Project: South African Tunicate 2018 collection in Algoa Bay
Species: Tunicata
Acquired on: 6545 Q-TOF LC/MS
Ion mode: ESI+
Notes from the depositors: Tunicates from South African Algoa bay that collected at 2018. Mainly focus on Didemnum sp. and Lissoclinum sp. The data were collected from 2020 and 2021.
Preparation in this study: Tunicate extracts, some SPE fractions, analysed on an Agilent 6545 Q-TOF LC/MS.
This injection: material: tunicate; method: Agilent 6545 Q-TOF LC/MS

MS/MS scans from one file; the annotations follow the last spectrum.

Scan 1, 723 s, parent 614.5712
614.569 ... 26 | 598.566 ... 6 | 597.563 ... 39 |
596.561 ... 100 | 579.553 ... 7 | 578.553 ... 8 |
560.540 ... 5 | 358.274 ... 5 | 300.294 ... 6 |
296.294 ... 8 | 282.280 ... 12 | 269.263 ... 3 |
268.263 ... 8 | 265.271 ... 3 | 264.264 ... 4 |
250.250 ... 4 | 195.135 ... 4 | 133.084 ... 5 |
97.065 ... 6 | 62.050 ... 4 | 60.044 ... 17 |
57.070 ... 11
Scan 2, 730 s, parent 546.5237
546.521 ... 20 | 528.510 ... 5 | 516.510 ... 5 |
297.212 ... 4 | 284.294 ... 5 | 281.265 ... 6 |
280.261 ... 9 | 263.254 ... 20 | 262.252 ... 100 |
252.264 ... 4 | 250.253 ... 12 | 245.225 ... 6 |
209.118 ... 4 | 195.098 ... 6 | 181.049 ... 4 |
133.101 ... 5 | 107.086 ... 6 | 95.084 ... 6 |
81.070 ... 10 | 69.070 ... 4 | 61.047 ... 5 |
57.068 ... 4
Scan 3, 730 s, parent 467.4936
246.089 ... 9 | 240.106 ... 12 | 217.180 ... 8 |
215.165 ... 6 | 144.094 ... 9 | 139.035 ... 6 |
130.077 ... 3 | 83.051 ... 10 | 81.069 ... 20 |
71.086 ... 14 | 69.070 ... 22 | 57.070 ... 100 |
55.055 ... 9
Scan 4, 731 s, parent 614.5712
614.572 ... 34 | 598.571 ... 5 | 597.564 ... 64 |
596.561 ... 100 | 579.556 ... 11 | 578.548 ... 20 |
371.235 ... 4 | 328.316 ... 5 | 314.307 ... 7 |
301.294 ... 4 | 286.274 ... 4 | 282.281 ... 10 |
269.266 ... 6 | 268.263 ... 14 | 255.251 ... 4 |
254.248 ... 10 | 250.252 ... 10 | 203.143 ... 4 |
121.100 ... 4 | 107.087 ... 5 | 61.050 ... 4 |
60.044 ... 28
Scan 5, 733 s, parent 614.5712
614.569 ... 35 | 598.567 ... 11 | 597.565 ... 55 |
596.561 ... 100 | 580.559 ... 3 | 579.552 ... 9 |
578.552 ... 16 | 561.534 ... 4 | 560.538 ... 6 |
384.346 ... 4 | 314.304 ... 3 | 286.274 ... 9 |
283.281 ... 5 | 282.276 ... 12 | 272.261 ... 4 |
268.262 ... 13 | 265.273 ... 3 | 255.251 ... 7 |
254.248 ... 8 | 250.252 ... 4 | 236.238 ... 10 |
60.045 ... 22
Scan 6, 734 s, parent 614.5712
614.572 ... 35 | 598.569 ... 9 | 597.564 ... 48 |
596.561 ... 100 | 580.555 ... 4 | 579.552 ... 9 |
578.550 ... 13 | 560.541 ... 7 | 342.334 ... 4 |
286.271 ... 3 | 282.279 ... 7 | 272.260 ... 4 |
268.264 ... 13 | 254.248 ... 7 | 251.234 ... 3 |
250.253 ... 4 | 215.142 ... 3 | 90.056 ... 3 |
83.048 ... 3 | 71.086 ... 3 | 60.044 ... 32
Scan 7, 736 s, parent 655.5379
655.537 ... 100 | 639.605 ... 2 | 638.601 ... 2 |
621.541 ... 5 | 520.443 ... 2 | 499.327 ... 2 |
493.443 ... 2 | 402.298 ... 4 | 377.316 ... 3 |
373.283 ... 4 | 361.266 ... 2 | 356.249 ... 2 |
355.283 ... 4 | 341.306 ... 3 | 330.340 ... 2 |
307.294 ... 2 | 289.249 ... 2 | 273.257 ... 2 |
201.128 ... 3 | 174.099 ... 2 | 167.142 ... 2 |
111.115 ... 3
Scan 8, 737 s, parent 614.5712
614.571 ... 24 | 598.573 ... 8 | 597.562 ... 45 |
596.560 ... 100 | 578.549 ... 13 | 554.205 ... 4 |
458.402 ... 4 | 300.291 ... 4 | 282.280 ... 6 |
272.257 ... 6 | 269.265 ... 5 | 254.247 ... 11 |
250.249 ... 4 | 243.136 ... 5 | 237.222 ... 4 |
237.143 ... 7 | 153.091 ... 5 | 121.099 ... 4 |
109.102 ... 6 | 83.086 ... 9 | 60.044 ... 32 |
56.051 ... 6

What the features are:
1 (614.5712): Likely formula C37H75NO5 ([M+H]+, ion C37H76NO5+).
Fragment ions: 57.070 = C4H9+; 60.044 = C2H6NO+; 97.065 = C6H9O+; 268.263 = C17H34NO+; 282.280 = C18H36NO+; 296.294 = C19H38NO+; 560.540 = C37H70NO2+ (3 H2O lost); 578.553 = C37H72NO3+ (2 H2O lost); 596.561 = C37H74NO4+ (H2O lost); 614.569 = C37H76NO5+ precursor
2 (546.5237): Ion formula C36H68NO2+; adduct and structure open.
Fragment ions: 81.070 = C6H9+; 95.084 = C7H11+; 107.086 = C8H11+; 133.101 = C10H13+; 245.225 = C18H29+; 250.253 = C17H32N+; 262.252 = C18H32N+; 284.294 = C18H38NO+; 546.521 = C36H68NO2+ precursor
3 (467.4936): Ion formula C30H63N2O+; adduct and structure open.
Fragment ions: 55.055 = C4H7+; 57.070 = C4H9+; 69.070 = C5H9+; 71.086 = C5H11+; 81.069 = C6H9+
4 (614.5712): Likely formula C37H75NO5 ([M+H]+, ion C37H76NO5+).
Fragment ions: 60.044 = C2H6NO+; 250.252 = C17H32N+; 254.248 = C16H32NO+; 268.263 = C17H34NO+; 286.274 = C17H36NO2+; 314.307 = C19H40NO2+; 578.548 = C37H72NO3+ (2 H2O lost); 596.561 = C37H74NO4+ (H2O lost); 614.572 = C37H76NO5+ precursor
5 (614.5712): Likely formula C37H75NO5 ([M+H]+, ion C37H76NO5+).
Fragment ions: 60.045 = C2H6NO+; 236.238 = C16H30N+; 250.252 = C17H32N+; 254.248 = C16H32NO+; 268.262 = C17H34NO+; 286.274 = C17H36NO2+; 384.346 = C23H46NO3+; 560.538 = C37H70NO2+ (3 H2O lost); 578.552 = C37H72NO3+ (2 H2O lost); 596.561 = C37H74NO4+ (H2O lost); 614.569 = C37H76NO5+ precursor
6 (614.5712): Likely formula C37H75NO5 ([M+H]+, ion C37H76NO5+).
Fragment ions: 60.044 = C2H6NO+; 250.253 = C17H32N+; 254.248 = C16H32NO+; 268.264 = C17H34NO+; 272.260 = C16H34NO2+; 282.279 = C18H36NO+; 560.541 = C37H70NO2+ (3 H2O lost); 578.550 = C37H72NO3+ (2 H2O lost); 596.561 = C37H74NO4+ (H2O lost); 614.572 = C37H76NO5+ precursor
7 (655.5379): No annotation.
8 (614.5712): Likely formula C37H75NO5 ([M+H]+, ion C37H76NO5+). Class: Sphingolipids.
Fragment ions: 60.044 = C2H6NO+; 83.086 = C6H11+; 153.091 = C9H13O2+; 237.222 = C16H29O+; 254.247 = C16H32NO+; 272.257 = C16H34NO2+; 282.280 = C18H36NO+; 300.291 = C18H38NO2+; 578.549 = C37H72NO3+ (2 H2O lost); 596.560 = C37H74NO4+ (H2O lost); 614.571 = C37H76NO5+ precursor
